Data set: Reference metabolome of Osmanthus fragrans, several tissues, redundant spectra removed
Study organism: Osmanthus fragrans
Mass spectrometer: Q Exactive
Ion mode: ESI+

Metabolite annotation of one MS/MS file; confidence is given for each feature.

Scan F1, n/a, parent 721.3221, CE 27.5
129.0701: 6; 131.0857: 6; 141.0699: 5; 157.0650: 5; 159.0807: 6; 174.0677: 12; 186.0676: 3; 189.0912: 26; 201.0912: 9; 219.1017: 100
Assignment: Composition C40H49O12+; not identified further. Class: Aryltetralin lignans. Confidence 1.00.
Peak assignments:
129.0701 C10H9+
131.0857 C10H11+
141.0699 C11H9+
157.0650 C11H9O+
159.0807 C11H11O+
174.0677 C11H10O2+•
189.0912 C12H13O2+
201.0912 C13H13O2+
219.1017 C13H15O3+
Ranked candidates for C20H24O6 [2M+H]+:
Isolariciresinol, COc1cc(C2c3cc(O)c(OC)cc3CC(CO)C2CO)ccc1O, p=30%
none of these, p=70%

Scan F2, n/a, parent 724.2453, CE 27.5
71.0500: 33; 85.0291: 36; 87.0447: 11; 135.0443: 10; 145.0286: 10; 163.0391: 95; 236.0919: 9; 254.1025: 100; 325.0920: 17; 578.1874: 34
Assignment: Composition C33H42NO17+; not identified further. Confidence 0.96.
Peak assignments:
71.0500 C4H7O+
85.0291 C4H5O2+
87.0447 C4H7O2+
135.0443 C8H7O2+
145.0286 C9H5O2+
163.0391 C9H7O3+
236.0919 C12H14NO4+
254.1025 C12H16NO5+
325.0920 C15H17O8+
578.1874 C27H32NO13+

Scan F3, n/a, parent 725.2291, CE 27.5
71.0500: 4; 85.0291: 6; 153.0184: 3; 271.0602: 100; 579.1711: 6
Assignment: Neutral formula C33H40O18 ([M+H]+); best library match Ligustroflavone, SMILES CC1OC(OCC2OC(Oc3cc(O)c4c(=O)cc(-c5ccc(O)cc5)oc4c3)C(OC3OC(C)C(O)C(O)C3O)C(O)C2O)C(O)C(O)C1O. Regioisomers cannot be ruled out by MS2.
Peak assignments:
71.0500 C4H7O+
85.0291 C4H5O2+
153.0184 C7H5O4+
271.0602 C15H11O5+
579.1711 C27H31O14+

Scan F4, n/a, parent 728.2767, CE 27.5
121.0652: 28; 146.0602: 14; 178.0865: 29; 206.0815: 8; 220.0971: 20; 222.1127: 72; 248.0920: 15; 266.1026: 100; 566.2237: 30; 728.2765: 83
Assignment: Tentative composition C33H46NO17+. Confidence 0.74.
Peak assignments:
121.0652 C8H9O+
146.0602 C9H8NO+
178.0865 C10H12NO2+
206.0815 C11H12NO3+
220.0971 C12H14NO3+
222.1127 C12H16NO3+
248.0920 C13H14NO4+
266.1026 C13H16NO5+
566.2237 C27H36NO12+
728.2765 C33H46NO17+ precursor

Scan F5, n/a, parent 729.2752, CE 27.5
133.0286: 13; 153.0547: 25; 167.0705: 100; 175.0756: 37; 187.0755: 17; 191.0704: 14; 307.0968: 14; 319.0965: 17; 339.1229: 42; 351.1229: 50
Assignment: Composition C37H45O15+; not identified further. Confidence 0.93.
Peak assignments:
133.0286 C8H5O2+
153.0547 C8H9O3+
167.0705 C9H11O3+
175.0756 C11H11O2+
187.0755 C12H11O2+
191.0704 C11H11O3+
307.0968 C19H15O4+
319.0965 C20H15O4+
339.1229 C20H19O5+
351.1229 C21H19O5+

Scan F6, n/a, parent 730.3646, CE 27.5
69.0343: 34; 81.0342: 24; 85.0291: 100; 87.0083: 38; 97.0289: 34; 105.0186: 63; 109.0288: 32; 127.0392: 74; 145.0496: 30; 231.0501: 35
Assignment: Ion C35H56NO15+, likely [M+NH4]+ of C35H52O15; structure open. Confidence 0.95.
Peak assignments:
69.0343 C4H5O+
81.0342 C5H5O+
85.0291 C4H5O2+
87.0083 C3H3O3+
97.0289 C5H5O2+
105.0186 C3H5O4+
109.0288 C6H5O2+
127.0392 C6H7O3+
145.0496 C6H9O4+
231.0501 C9H11O7+

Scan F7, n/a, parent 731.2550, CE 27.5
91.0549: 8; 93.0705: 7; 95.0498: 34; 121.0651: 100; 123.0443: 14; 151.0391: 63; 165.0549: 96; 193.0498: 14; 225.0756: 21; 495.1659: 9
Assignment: Tentative composition C36H43O16+. Confidence 0.69.
Peak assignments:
91.0549 C7H7+
93.0705 C7H9+
95.0498 C6H7O+
121.0651 C8H9O+
123.0443 C7H7O2+
151.0391 C8H7O3+
165.0549 C9H9O3+
193.0498 C10H9O4+
225.0756 C11H13O5+
495.1659 C27H27O9+

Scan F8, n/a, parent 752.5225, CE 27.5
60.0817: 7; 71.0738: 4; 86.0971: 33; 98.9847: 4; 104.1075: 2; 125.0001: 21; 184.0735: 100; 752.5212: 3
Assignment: Level 3: PC 34:5 | C42H74NO8P | [M+H]+.
Peak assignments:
60.0817 C3H10N+
86.0971 C5H12N+
125.0001 C2H6O4P+
184.0735 C5H15NO4P+
752.5212 C42H75NO8P+ precursor

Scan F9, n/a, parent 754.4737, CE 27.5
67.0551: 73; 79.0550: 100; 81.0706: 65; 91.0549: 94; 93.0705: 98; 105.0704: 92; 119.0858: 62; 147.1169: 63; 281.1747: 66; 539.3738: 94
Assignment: Formula only (level 4): C40H64O12, [M+NH4]+.
Peak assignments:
67.0551 C5H7+
79.0550 C6H7+
81.0706 C6H9+
91.0549 C7H7+
93.0705 C7H9+
105.0704 C8H9+
119.0858 C9H11+
147.1169 C11H15+
281.1747 C16H25O4+

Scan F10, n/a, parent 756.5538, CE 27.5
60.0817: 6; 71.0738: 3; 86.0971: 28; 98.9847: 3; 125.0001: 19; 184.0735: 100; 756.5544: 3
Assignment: Fragments are those of a phosphatidylcholine. Mass fits PC 34:3, C42H78NO8P, as [M+H]+.
Peak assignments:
60.0817 C3H10N+
86.0971 C5H12N+
125.0001 C2H6O4P+
184.0735 C5H15NO4P+
756.5544 C42H79NO8P+ precursor

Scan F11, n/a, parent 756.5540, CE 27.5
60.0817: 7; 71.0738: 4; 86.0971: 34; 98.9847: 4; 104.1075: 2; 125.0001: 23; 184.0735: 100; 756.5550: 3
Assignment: Fragments are those of a phosphatidylcholine. Mass fits PC 34:3, C42H78NO8P, as [M+H]+. Only the total of carbons and double bonds is known.
Peak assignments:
60.0817 C3H10N+
86.0971 C5H12N+
98.9847 H4O4P+
125.0001 C2H6O4P+
184.0735 C5H15NO4P+
756.5550 C42H79NO8P+ precursor

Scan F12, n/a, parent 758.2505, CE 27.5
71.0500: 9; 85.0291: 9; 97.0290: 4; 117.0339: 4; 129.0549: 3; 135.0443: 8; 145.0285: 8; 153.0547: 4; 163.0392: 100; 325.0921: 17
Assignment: Tentative composition C33H44NO19+. Confidence 0.66.
Peak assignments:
71.0500 C4H7O+
85.0291 C4H5O2+
135.0443 C8H7O2+
145.0285 C9H5O2+
153.0547 C8H9O3+
163.0392 C9H7O3+
325.0921 C15H17O8+

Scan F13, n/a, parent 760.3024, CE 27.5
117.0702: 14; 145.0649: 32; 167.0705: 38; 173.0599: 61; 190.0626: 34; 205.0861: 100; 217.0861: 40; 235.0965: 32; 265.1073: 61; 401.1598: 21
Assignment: [M+NH4]+, C34H46O18, COc1cc(C2OCC3C(c4cc(OC)c(OC5OC(CO)C(O)C(O)C5O)c(OC)c4)OCC23)cc(OC)c1OC1OC(CO)C(O)C(O)C1O, Eleutheroside E [level 2] A positional isomer or stereoisomer could give the same spectrum.
Peak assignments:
117.0702 C9H9+
145.0649 C10H9O+
167.0705 C9H11O3+
173.0599 C11H9O2+
190.0626 C11H10O3+•
205.0861 C12H13O3+
217.0861 C13H13O3+
235.0965 C13H15O4+
265.1073 C14H17O5+
401.1598 C22H25O7+

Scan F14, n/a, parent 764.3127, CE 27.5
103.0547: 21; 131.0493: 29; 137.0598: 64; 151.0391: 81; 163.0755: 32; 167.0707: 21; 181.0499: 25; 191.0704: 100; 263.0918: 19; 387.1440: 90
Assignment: Ion C37H50NO16+, likely [M+NH4]+ of C37H46O16; structure open. Confidence 0.96.
Peak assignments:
103.0547 C8H7+
131.0493 C9H7O+
137.0598 C8H9O2+
151.0391 C8H7O3+
163.0755 C10H11O2+
167.0707 C9H11O3+
181.0499 C9H9O4+
191.0704 C11H11O3+
263.0918 C14H15O5+
387.1440 C21H23O7+

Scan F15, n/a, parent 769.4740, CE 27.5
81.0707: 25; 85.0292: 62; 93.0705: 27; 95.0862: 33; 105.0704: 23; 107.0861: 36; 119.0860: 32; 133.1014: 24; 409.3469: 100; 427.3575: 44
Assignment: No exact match. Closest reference: Mogroside II-A2, CC(CCC(O)C(C)(C)O)C1CCC2(C)C3CC=C4C(CCC(OC5OC(COC6OC(CO)C(O)C(O)C6O)C(O)C(O)C5O)C4(C)C)C3(C)C(O)CC12C ([M+H-H2O]+ 783.4889), shifted by -14.0157 (-CH2). Ion formula C41H69O13+. The formula is firmer than the structure.
Peak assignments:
81.0707 C6H9+
85.0292 C4H5O2+
93.0705 C7H9+
95.0862 C7H11+
105.0704 C8H9+
107.0861 C8H11+
119.0860 C9H11+
133.1014 C10H13+
409.3469 C29H45O+
427.3575 C29H47O2+

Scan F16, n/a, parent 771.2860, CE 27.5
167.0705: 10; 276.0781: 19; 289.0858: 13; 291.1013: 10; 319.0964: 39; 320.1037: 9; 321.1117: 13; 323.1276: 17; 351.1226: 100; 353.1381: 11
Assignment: No annotation.

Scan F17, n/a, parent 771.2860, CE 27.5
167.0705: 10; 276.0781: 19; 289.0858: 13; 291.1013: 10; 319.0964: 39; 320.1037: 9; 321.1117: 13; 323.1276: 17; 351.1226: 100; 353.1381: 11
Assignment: Not annotated.

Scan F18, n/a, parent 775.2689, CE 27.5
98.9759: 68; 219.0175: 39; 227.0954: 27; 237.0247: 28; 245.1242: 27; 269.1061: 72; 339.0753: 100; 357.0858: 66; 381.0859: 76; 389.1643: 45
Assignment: Unknown.

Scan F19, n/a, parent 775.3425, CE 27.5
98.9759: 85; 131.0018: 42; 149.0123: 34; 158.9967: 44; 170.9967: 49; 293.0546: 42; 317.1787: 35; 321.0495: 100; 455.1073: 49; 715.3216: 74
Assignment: Unknown.

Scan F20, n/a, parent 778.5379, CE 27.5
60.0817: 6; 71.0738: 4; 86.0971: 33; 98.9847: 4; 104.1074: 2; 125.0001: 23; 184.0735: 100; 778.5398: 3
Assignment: Level 3: PC 36:6 | C44H76NO8P | [M+H]+. Only the total of carbons and double bonds is known.
Peak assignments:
60.0817 C3H10N+
86.0971 C5H12N+
125.0001 C2H6O4P+
184.0735 C5H15NO4P+
778.5398 C44H77NO8P+ precursor

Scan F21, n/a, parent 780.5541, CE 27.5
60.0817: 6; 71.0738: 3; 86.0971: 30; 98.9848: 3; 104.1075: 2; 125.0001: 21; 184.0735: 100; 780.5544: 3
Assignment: Lipid: PC 36:5 (C44H78NO8P, [M+H]+).
Peak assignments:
60.0817 C3H10N+
86.0971 C5H12N+
125.0001 C2H6O4P+
184.0735 C5H15NO4P+
780.5544 C44H79NO8P+ precursor

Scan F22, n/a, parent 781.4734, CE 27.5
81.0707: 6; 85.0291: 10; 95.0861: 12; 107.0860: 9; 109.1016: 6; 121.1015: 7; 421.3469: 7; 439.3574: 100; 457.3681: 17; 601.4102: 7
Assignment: Composition C42H69O13+; not identified further. Confidence 1.00.
Peak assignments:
81.0707 C6H9+
85.0291 C4H5O2+
95.0861 C7H11+
107.0860 C8H11+
109.1016 C8H13+
121.1015 C9H13+
421.3469 C30H45O+
439.3574 C30H47O2+
457.3681 C30H49O3+
601.4102 C36H57O7+

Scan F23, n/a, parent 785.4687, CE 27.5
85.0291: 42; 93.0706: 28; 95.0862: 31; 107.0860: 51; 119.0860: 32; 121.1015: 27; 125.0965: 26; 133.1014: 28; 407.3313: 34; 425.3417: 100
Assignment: Level 3: related to the [M+H]+ ion of Mogroside II-A2, CC(CCC(O)C(C)(C)O)C1CCC2(C)C3CC=C4C(CCC(OC5OC(COC6OC(CO)C(O)C(O)C6O)C(O)C(O)C5O)C4(C)C)C3(C)C(O)CC12C, with -CH4 (-16.0313 Da). Likely C41H68O14, observed as [M+H]+. The formula is firmer than the structure.
Peak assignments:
85.0291 C4H5O2+
93.0706 C7H9+
95.0862 C7H11+
107.0860 C8H11+
119.0860 C9H11+
121.1015 C9H13+
133.1014 C10H13+
407.3313 C29H43O+
425.3417 C29H45O2+

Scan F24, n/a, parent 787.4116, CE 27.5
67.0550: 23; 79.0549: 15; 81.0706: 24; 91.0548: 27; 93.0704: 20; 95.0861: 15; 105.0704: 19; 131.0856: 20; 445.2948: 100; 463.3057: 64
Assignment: Ion C39H63O16+, likely [M+H]+ of C39H62O16; structure open. Confidence 0.97.
Peak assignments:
67.0550 C5H7+
79.0549 C6H7+
81.0706 C6H9+
91.0548 C7H7+
93.0704 C7H9+
95.0861 C7H11+
105.0704 C8H9+
131.0856 C10H11+
445.2948 C27H41O5+
463.3057 C27H43O6+

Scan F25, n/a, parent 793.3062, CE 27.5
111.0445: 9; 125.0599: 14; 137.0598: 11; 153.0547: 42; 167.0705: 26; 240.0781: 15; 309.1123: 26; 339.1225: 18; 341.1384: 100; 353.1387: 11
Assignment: Composition C42H49O15+; not identified further. Confidence 0.94.
Peak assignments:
111.0445 C6H7O2+
125.0599 C7H9O2+
137.0598 C8H9O2+
153.0547 C8H9O3+
167.0705 C9H11O3+
240.0781 C15H12O3+•
309.1123 C19H17O4+
339.1225 C20H19O5+
341.1384 C20H21O5+
353.1387 C21H21O5+

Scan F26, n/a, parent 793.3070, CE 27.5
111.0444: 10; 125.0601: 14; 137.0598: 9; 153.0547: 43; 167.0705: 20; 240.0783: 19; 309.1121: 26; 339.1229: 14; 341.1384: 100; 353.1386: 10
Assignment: Composition C42H49O15+; not identified further. Confidence 0.94.
Peak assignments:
111.0444 C6H7O2+
125.0601 C7H9O2+
137.0598 C8H9O2+
153.0547 C8H9O3+
167.0705 C9H11O3+
240.0783 C15H12O3+•
309.1121 C19H17O4+
339.1229 C20H19O5+
341.1384 C20H21O5+
353.1386 C21H21O5+

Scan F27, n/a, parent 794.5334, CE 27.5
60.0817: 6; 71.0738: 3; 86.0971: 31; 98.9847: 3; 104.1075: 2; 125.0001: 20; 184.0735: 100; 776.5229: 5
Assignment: Unassigned.

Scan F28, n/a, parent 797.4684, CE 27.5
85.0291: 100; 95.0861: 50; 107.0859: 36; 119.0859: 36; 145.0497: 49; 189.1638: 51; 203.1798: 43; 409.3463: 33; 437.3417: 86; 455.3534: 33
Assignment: Ion C42H69O14+, likely [M+H]+ of C42H68O14; structure open. Confidence 0.98.
Peak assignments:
85.0291 C4H5O2+
95.0861 C7H11+
107.0859 C8H11+
119.0859 C9H11+
145.0497 C6H9O4+
189.1638 C14H21+
203.1798 C15H23+
409.3463 C29H45O+
437.3417 C30H45O2+
455.3534 C30H47O3+

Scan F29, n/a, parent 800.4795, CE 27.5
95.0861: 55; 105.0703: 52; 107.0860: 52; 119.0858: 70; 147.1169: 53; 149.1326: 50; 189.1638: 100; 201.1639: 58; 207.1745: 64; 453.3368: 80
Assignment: Composition C41H70NO14+; not identified further. Class: Prenol lipids. Confidence 1.00.
Peak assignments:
95.0861 C7H11+
105.0703 C8H9+
107.0860 C8H11+
119.0858 C9H11+
147.1169 C11H15+
149.1326 C11H17+
189.1638 C14H21+
201.1639 C15H21+
207.1745 C14H23O+
453.3368 C30H45O3+

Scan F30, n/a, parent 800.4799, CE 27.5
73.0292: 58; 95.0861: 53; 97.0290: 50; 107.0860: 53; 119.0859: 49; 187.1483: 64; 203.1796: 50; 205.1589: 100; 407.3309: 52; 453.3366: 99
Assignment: Composition C41H70NO14+; not identified further. Class: Prenol lipids. Confidence 1.00.
Peak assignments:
73.0292 C3H5O2+
95.0861 C7H11+
97.0290 C5H5O2+
107.0860 C8H11+
119.0859 C9H11+
187.1483 C14H19+
203.1796 C15H23+
205.1589 C14H21O+
407.3309 C29H43O+
453.3366 C30H45O3+

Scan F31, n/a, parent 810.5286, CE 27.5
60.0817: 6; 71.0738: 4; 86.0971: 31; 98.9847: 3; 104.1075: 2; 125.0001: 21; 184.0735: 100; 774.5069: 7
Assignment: Composition C44H77NO10P+; not identified further. Class: Glycerophospholipids. Confidence 0.99.
Peak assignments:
60.0817 C3H10N+
86.0971 C5H12N+
125.0001 C2H6O4P+
184.0735 C5H15NO4P+
774.5069 C44H73NO8P+ (2 H2O lost)
Ranked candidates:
CCCCCC=CCC1C=CC(=O)C1=CC1OC1CCCC(=O)OC(COC(=O)CCCCCCCCCCCCCCC)COP(=O)(O)OCC[N+](C)(C)C as [M]+, p=9%
CCC=CCC=CC=CC(O)CCCCCCCC(=O)OCC(COP(=O)(O)OCC[N+](C)(C)C)OC(=O)CCCCCCCCc1oc(CCC)c(C)c1C as [M+H]+, p=5%
CCC=CCC=CC=CC(O)CCCCCCCC(=O)OC(COC(=O)CCCCCCCCc1oc(CCC)c(C)c1C)COP(=O)(O)OCC[N+](C)(C)C as [M+H]+, p=4%
CCC=CCC(O)C=CC=CCCCCCCCC(=O)OCC(COP(=O)(O)OCC[N+](C)(C)C)OC(=O)CCCCCCCCc1oc(CCC)c(C)c1C as [M+H]+, p=3%
none of these, p=79%

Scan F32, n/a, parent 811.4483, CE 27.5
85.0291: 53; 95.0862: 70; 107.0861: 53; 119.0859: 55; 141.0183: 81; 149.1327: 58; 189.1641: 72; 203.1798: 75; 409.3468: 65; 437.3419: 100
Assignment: Ion C42H67O15+, likely [M+H]+ of C42H66O15; structure open. Class: Prenol lipids. Confidence 0.94.
Peak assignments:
85.0291 C4H5O2+
95.0862 C7H11+
107.0861 C8H11+
119.0859 C9H11+
141.0183 C6H5O4+
149.1327 C11H17+
189.1641 C14H21+
203.1798 C15H23+
409.3468 C29H45O+
437.3419 C30H45O2+

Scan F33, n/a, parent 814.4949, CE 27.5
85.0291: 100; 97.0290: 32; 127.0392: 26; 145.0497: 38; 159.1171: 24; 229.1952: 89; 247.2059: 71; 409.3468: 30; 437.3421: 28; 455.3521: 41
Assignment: Ion C42H72NO14+, likely [M+NH4]+ of C42H68O14; structure open. Class: Prenol lipids. Confidence 0.94.
Peak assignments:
85.0291 C4H5O2+
97.0290 C5H5O2+
127.0392 C6H7O3+
145.0497 C6H9O4+
159.1171 C12H15+
229.1952 C17H25+
247.2059 C17H27O+
409.3468 C29H45O+
437.3421 C30H45O2+
455.3521 C30H47O3+
Ranked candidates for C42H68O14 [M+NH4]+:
CC1(C)CCC2(C(=O)OC3OC(CO)C(OC4OC(CO)C(O)C(O)C4O)C(O)C3O)C(O)CC3(C)C(=CCC4C5(C)CCC(O)C(C)(C)C5CCC43C)C2C1, p=6%
CC1(C)CCC2(C(=O)O)CCC3(C)C(=CCC4C5(C)CCC(OC6OC(CO)C(O)C(O)C6OC6OC(CO)C(O)C(O)C6O)C(C)(CO)C5CCC43C)C2C1, p=5%
none of these, p=89%

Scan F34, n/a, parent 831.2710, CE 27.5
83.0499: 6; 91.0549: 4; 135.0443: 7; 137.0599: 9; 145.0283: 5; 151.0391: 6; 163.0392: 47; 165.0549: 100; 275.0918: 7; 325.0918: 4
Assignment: Not annotated.

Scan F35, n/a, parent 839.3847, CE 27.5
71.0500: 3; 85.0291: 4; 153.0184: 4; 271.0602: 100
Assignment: Not annotated.

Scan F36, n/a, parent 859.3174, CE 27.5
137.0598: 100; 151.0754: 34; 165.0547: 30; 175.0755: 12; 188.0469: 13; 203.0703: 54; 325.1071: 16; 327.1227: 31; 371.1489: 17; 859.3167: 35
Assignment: Not annotated.

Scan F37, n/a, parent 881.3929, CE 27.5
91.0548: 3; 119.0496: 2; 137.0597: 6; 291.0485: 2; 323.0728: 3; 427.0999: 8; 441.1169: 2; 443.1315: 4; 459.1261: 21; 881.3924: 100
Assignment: Unassigned.

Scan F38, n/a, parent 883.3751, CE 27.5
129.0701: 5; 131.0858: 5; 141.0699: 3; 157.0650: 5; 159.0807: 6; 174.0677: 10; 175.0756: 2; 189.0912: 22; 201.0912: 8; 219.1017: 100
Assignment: No annotation.
